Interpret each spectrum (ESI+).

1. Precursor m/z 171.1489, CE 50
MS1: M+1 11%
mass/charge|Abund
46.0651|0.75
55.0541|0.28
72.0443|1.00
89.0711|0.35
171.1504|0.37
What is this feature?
C9H19N2O+; most likely C9H18N2O as [M+H]+. No structure assigned. Estimated probability 0.99. Retention 12.9 min.
Possible structures for C9H18N2O [M+H]+ (probability): 3-Cyclohexyl-1,1-dimethylurea, CN(C)C(=O)NC1CCCCC1, p=31%; not listed, p=69%
Peak formulas, by exact mass: 171.1504: precursor; 89.0711: C3H9N2O+ (C6H10 lost); 72.0443: C3H6NO+ (C6H13N lost); 55.0541: C4H7+; 46.0651: C2H8N+

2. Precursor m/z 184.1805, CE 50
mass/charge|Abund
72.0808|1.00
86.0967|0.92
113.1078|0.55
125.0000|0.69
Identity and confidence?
The ion is C10H22N3+. Estimated probability 0.99. Retention 12.9 min.
Peak formulas, by exact mass: 113.1078: C6H13N2+ (C4H9N lost); 86.0967: C5H12N+ (C5H10N2 lost); 72.0808: C4H10N+

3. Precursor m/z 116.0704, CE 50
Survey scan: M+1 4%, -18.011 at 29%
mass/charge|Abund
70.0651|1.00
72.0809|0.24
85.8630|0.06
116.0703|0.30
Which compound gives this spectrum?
The ion is C5H10NO2+. May be an in-source fragment. Estimated probability 1.00. Retention 12.9 min.
Peak formulas, by exact mass: 116.0703: precursor; 72.0809: C4H10N+ (CO2 lost); 70.0651: C4H8N+ (CH2O2 lost)

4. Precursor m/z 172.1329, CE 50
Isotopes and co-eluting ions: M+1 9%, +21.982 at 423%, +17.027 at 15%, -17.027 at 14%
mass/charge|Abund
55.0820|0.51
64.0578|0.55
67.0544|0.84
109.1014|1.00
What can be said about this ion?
The ion is C9H18NO2+. Estimated probability 0.99. Retention 12.9 min.
Peak formulas, by exact mass: 109.1014: C8H13+ (CH5NO2 lost); 67.0544: C5H7+

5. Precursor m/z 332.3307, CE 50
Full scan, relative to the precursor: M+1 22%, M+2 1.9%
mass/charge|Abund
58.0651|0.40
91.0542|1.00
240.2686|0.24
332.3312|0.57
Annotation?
[M]+ of C23H42N: Benzyl-dimethyl-tetradecylammonium, CCCCCCCCCCCCCC[N+](C)(C)Cc1ccccc1, or an isomer much like it. Estimated probability 0.97. Retention 12.9 min.
Possible structures for C23H42N [M]+ (probability): Benzyl-dimethyl-tetradecylammonium, CCCCCCCCCCCCCC[N+](C)(C)Cc1ccccc1, p=97%; not listed, p=3%
Peak formulas, by exact mass: 332.3312: precursor; 240.2686: C16H34N+ (C7H8 lost); 91.0542: C7H7+; 58.0651: C3H8N+

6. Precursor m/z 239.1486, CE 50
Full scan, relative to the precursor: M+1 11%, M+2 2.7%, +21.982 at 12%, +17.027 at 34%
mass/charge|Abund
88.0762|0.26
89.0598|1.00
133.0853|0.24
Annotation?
The ion is C10H23O6+. Estimated probability 0.99. Retention 12.9 min.
Possible structures for C10H22O6 [M+H]+ (probability): pentaethylene glycol, OCCOCCOCCOCCOCCO, p=46%; not listed, p=54%
Peak formulas, by exact mass: 133.0853: C6H13O3+; 89.0598: C4H9O2+

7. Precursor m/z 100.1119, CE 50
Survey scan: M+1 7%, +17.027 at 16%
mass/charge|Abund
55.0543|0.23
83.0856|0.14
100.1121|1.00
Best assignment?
The ion is C6H14N+. Estimated probability 1.00. Retention 12.9 min.
Peak formulas, by exact mass: 100.1121: precursor; 83.0856: C6H11+ (NH3 lost); 55.0543: C4H7+ (C2H7N lost)

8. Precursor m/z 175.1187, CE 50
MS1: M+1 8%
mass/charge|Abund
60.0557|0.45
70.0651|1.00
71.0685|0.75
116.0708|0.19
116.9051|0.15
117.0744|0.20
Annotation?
[M+H]+ of C6H14N4O2: Arginine, NC(N)=NCCCC(N)C(=O)O. Estimated probability 0.91. Retention 12.9 min.
Possible structures for C6H14N4O2 [M+H]+ (probability): Arginine, NC(N)=NCCCC(N)C(=O)O, p=91%; not listed, p=9%
Peak formulas, by exact mass: 116.0708: C5H10NO2+ (*CCCC(N)C(=O)O); 70.0651: C4H8N+

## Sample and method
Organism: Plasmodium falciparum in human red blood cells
Mass spectrometer: Thermo Orbitrap Exploris 240
Material: red blood cells
Health: infected
Time: 8 h
Dose: 41 µM
Strain: PfD7-GFP
Run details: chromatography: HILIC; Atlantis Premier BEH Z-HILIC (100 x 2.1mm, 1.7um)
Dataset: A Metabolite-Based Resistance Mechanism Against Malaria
